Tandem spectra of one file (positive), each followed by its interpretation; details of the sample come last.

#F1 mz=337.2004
[137.060,999] = C8H9O2+
[109.065,625] = C7H9O+
[337.200,505] = C19H29O5+ precursor
[149.096,314] = C10H13O+ (C9H16O4 lost)
[177.091,298] = C11H13O2+ (C8H16O3 lost)
[131.085,174] = C10H11+
[159.080,155] = C11H11O+ (C8H18O4 lost)
[81.070,152] = C6H9+
[195.101,151] = C11H15O3+ (C8H14O2 lost)
[269.153,144] = C18H21O2+ (CH8O3 lost)
[133.065,136] = C9H9O+
[107.085,118] = C8H11+
[287.164,99] = C18H23O3+ (CH6O2 lost)
[135.080,98] = C9H11O+
[95.049,90] = C6H7O+
[117.070,88] = C9H9+
[121.101,81]
[305.174,73] = C18H25O4+ (CH4O lost)
[93.070,69] = C7H9+
[107.049,68] = C7H7O+
[147.080,60] = C10H11O+ (C9H18O4 lost)
[67.054,56] = C5H7+
The ion is C19H29O5+. RT = 4.7 min

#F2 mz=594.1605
[559.122,999] = C30H23O11+ (H2O + NH3 lost)
[309.075,269] = C18H13O5+
[243.065,269] = C14H11O4+
[272.068,258] = C15H12O5+•
[515.133,179] = C29H23O9+ (CH5NO3 lost)
[497.123,177] = C29H21O8+ (CH7NO4 lost)
[560.126,165]
[271.060,125] = C15H11O5+
[281.080,123] = C17H13O4+
[360.053,84]
[221.044,83] = C11H9O5+
[471.146,71]
[287.055,68] = C15H11O6+
[485.123,66] = C28H21O8+ (C2H7NO4 lost)
[469.128,65] = C28H21O7+ (C2H7NO5 lost)
[273.074,61]
[285.075,59] = C16H13O5+
[297.076,58] = C17H13O5+
[219.065,57] = C12H11O4+
[342.042,52]
[339.086,52] = C19H15O6+
[313.070,51] = C17H13O6+
Likely formula C30H24O12 ([M+NH4]+, ion C30H28NO12+). RT = 4.7 min.
Chance of each structure for C30H24O12 [M+NH4]+: 20% COc1cc(O)c2c(c1)C1=C(c3c(O)c(O)cc(C)c3-c3cc(OC)cc(O)c3C(=O)O)C(=O)C(O)=CC1(C)OC2=O | 3% COc1cc(O)c2c(c1)C1=CC(=O)C3(O)Oc4c(O)cc(C)c(-c5cc(OC)cc(O)c5C(=O)O)c4C3C1(C)OC2=O (in silico) | 77% something else

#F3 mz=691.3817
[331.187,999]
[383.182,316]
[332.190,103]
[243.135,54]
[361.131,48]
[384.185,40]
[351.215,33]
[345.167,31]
No confident match or formula. RT = 4.7 min

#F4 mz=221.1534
[221.153,999] = C14H21O2+ precursor
[161.132,924] = C12H17+ (C2H4O2 lost)
[203.143,550] = C14H19O+ (H2O lost)
[81.070,541] = C6H9+ (C8H12O2 lost)
[185.132,453] = C14H17+ (2 H2O lost)
[119.085,366] = C9H11+ (C5H10O2 lost)
[147.117,363] = C11H15+ (C3H6O2 lost)
[93.070,294] = C7H9+ (C7H12O2 lost)
[107.085,272] = C8H11+ (C6H10O2 lost)
[203.107,262]
[95.085,261] = C7H11+ (C7H10O2 lost)
[121.101,235]
[105.070,234] = C8H9+ (C6H12O2 lost)
[175.148,227] = C13H19+ (CH2O2 lost)
[145.101,217] = C11H13+ (C3H8O2 lost)
[133.101,212] = C10H13+ (C4H8O2 lost)
[121.065,210] = C8H9O+ (C6H12O lost)
[175.112,204] = C12H15O+ (C2H6O lost)
[79.054,186] = C6H7+ (C8H14O2 lost)
[159.117,171] = C12H15+ (C2H6O2 lost)
[85.065,170] = C5H9O+ (C9H12O lost)
[109.101,164] = C8H13+ (C6H8O2 lost)
The ion is C14H21O2+. RT = 4.7 min

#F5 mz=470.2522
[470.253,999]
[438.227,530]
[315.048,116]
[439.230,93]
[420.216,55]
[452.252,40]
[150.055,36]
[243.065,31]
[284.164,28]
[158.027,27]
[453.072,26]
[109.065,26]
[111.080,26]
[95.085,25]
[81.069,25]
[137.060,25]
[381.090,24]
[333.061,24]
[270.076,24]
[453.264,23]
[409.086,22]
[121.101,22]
Unknown. RT = 4.7 min

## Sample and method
Organism: Alternaria
MS platform: Q Exactive
Method: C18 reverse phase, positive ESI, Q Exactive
Time: 3 weeks
Material: fungal culture extract
Extract: ethyl acetate
Title: Chemical and Genetic Fungal Diversity
Tags: LCMS, ALTERNARIA
